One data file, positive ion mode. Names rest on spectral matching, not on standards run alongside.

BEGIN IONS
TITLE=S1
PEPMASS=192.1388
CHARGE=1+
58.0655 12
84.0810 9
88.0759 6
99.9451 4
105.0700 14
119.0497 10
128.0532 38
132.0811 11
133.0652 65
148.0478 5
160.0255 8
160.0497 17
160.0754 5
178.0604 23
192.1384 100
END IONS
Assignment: Ion formula C12H18NO+; adduct and structure open. (p = 0.97). Observed at 15.4 min.
Annotated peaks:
58.0655 = C3H8N+
84.0810 = C5H10N+
88.0759 = C4H10NO+
105.0700 = C8H9+ (loss of C4H9NO)
119.0497 = C8H7O+ (loss of C4H11N)
132.0811 = C9H10N+ (loss of C3H8O)
133.0652 = C9H9O+ (loss of C3H9N)
192.1384 = precursor

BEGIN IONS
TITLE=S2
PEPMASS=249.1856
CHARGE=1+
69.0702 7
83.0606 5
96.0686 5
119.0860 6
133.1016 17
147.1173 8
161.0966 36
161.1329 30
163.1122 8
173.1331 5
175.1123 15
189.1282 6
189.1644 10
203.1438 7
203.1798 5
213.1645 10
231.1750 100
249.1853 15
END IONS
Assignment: Likely formula C16H24O2 ([M+H]+, ion C16H25O2+). (p = 0.83). Observed at 15.4 min.
Annotated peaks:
69.0702 = C5H9+
119.0860 = C9H11+
133.1016 = C10H13+
147.1173 = C11H15+
161.0966 = C11H13O+ (loss of C5H12O)
161.1329 = C12H17+ (loss of C4H8O2)
163.1122 = C11H15O+ (loss of C5H10O)
173.1331 = C13H17+ (loss of C3H8O2)
175.1123 = C12H15O+ (loss of C4H10O)
189.1282 = C13H17O+ (loss of C3H8O)
189.1644 = C14H21+ (loss of C2H4O2)
203.1438 = C14H19O+ (loss of C2H6O)
203.1798 = C15H23+ (loss of CH2O2)
213.1645 = C16H21+ (loss of 2 H2O)
231.1750 = C16H23O+ (loss of H2O)
249.1853 = precursor

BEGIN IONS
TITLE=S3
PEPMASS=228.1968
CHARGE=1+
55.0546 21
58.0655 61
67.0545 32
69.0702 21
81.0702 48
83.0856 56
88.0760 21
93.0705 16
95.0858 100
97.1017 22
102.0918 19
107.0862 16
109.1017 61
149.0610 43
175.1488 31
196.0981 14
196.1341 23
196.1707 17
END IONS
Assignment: Ion formula C13H26NO2+; adduct and structure open. (p = 1.00). Observed at 15.4 min.
Annotated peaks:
55.0546 = C4H7+
67.0545 = C5H7+
69.0702 = C5H9+
81.0702 = C6H9+
83.0856 = C6H11+
93.0705 = C7H9+
95.0858 = C7H11+
97.1017 = C7H13+
107.0862 = C8H11+
109.1017 = C8H13+
175.1488 = C13H19+ (loss of 2 H2O + NH3)
196.1707 = C12H22NO+ (loss of CH4O)

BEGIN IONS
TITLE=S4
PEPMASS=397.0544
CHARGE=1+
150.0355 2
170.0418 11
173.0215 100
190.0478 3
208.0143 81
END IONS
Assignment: Neutral formula C16H11ClF6N2O ([M+H]+); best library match Fluopyram, SMILES O=C(NCCc1ncc(C(F)(F)F)cc1Cl)c1ccccc1C(F)(F)F. Observed at 15.5 min.
Annotated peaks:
150.0355 = C8H5FNO+
170.0418 = C8H6F2NO+
173.0215 = C8H4F3O+ (*C(=O)c1ccccc1C(F)(F)F)
208.0143 = C8H6ClF3N+ (*CCc1ncc(C(F)(F)F)cc1Cl)

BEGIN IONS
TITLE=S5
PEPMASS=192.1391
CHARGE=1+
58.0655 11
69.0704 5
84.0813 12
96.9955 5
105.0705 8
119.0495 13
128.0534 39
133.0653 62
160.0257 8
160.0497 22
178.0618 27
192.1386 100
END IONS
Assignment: Ion formula C12H18NO+; adduct and structure open. (p = 0.97). Observed at 15.5 min.
Annotated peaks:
58.0655 = C3H8N+
69.0704 = C5H9+
84.0813 = C5H10N+
105.0705 = C8H9+ (loss of C4H9NO)
119.0495 = C8H7O+ (loss of C4H11N)
133.0653 = C9H9O+ (loss of C3H9N)
192.1386 = precursor

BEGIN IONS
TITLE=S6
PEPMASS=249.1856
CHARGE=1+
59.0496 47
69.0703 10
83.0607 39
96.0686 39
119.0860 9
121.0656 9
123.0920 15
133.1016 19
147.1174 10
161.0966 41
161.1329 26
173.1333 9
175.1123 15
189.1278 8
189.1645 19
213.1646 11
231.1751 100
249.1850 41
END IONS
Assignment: Ion formula C16H25O2+; adduct and structure open. (p = 1.00). Observed at 15.5 min.
Annotated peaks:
59.0496 = C3H7O+
69.0703 = C5H9+
119.0860 = C9H11+
121.0656 = C8H9O+
133.1016 = C10H13+
147.1174 = C11H15+
161.0966 = C11H13O+ (loss of C5H12O)
161.1329 = C12H17+ (loss of C4H8O2)
173.1333 = C13H17+ (loss of C3H8O2)
175.1123 = C12H15O+ (loss of C4H10O)
189.1278 = C13H17O+ (loss of C3H8O)
189.1645 = C14H21+ (loss of C2H4O2)
213.1646 = C16H21+ (loss of 2 H2O)
231.1751 = C16H23O+ (loss of H2O)
249.1850 = precursor

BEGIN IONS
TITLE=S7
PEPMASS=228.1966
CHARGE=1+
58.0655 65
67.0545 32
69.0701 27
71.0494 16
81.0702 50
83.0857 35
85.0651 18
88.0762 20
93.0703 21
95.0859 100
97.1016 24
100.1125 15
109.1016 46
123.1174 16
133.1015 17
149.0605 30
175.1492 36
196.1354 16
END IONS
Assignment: Ion formula C13H26NO2+; adduct and structure open. (p = 1.00). Observed at 15.5 min.
Annotated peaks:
67.0545 = C5H7+
69.0701 = C5H9+
71.0494 = C4H7O+
81.0702 = C6H9+
83.0857 = C6H11+
85.0651 = C5H9O+
93.0703 = C7H9+
95.0859 = C7H11+
97.1016 = C7H13+
109.1016 = C8H13+
123.1174 = C9H15+
133.1015 = C10H13+ (loss of C3H13NO2)
175.1492 = C13H19+ (loss of 2 H2O + NH3)

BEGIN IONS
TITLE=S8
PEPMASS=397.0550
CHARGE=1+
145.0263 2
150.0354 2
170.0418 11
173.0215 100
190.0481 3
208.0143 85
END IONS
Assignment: C16H11ClF6N2O, seen as [M+H]+. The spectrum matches Fluopyram, O=C(NCCc1ncc(C(F)(F)F)cc1Cl)c1ccccc1C(F)(F)F (MSI level 2). Observed at 15.5 min.
Annotated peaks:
145.0263 = C7H4F3+ (*c1ccccc1C(F)(F)F)
150.0354 = C8H5FNO+
170.0418 = C8H6F2NO+
173.0215 = C8H4F3O+ (*C(=O)c1ccccc1C(F)(F)F)
190.0481 = C8H7F3NO+ (*NC(=O)c1ccccc1C(F)(F)F)
208.0143 = C8H6ClF3N+ (*CCc1ncc(C(F)(F)F)cc1Cl)

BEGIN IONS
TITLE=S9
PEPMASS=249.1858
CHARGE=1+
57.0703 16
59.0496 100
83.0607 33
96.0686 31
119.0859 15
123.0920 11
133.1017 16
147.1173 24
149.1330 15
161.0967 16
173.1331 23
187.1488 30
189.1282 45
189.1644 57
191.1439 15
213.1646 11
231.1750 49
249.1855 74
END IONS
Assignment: Ion formula C16H25O2+; adduct and structure open. (p = 1.00). Observed at 15.6 min.
Annotated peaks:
57.0703 = C4H9+
59.0496 = C3H7O+
119.0859 = C9H11+
133.1017 = C10H13+
147.1173 = C11H15+
149.1330 = C11H17+
161.0967 = C11H13O+ (loss of C5H12O)
173.1331 = C13H17+ (loss of C3H8O2)
187.1488 = C14H19+ (loss of C2H6O2)
189.1282 = C13H17O+ (loss of C3H8O)
189.1644 = C14H21+ (loss of C2H4O2)
191.1439 = C13H19O+ (loss of C3H6O)
213.1646 = C16H21+ (loss of 2 H2O)
231.1750 = C16H23O+ (loss of H2O)
249.1855 = precursor

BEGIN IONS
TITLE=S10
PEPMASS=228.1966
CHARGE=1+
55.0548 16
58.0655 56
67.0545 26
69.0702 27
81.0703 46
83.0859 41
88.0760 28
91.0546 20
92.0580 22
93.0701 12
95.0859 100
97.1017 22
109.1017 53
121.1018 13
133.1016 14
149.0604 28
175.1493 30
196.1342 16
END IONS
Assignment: Ion formula C13H26NO2+; adduct and structure open. (p = 1.00). Observed at 15.6 min.
Annotated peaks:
55.0548 = C4H7+
67.0545 = C5H7+
69.0702 = C5H9+
81.0703 = C6H9+
83.0859 = C6H11+
91.0546 = C7H7+
93.0701 = C7H9+
95.0859 = C7H11+
97.1017 = C7H13+
109.1017 = C8H13+
121.1018 = C9H13+
133.1016 = C10H13+ (loss of C3H13NO2)
175.1493 = C13H19+ (loss of 2 H2O + NH3)

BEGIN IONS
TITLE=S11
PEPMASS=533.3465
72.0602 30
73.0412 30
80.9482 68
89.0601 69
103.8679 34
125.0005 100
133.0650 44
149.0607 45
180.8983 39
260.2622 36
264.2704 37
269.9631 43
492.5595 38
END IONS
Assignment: Unassigned. Observed at 15.6 min.

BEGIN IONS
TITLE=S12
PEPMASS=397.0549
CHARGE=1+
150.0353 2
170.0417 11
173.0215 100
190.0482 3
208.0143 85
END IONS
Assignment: Level 2: Fluopyram | C16H11ClF6N2O | [M+H]+ | O=C(NCCc1ncc(C(F)(F)F)cc1Cl)c1ccccc1C(F)(F)F Isomers are not excluded. Observed at 15.6 min.
Annotated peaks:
170.0417 = C8H6F2NO+
173.0215 = C8H4F3O+ (*C(=O)c1ccccc1C(F)(F)F)
190.0482 = C8H7F3NO+ (*NC(=O)c1ccccc1C(F)(F)F)
208.0143 = C8H6ClF3N+ (*CCc1ncc(C(F)(F)F)cc1Cl)

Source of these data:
Acquired on: Q Exactive
Preparation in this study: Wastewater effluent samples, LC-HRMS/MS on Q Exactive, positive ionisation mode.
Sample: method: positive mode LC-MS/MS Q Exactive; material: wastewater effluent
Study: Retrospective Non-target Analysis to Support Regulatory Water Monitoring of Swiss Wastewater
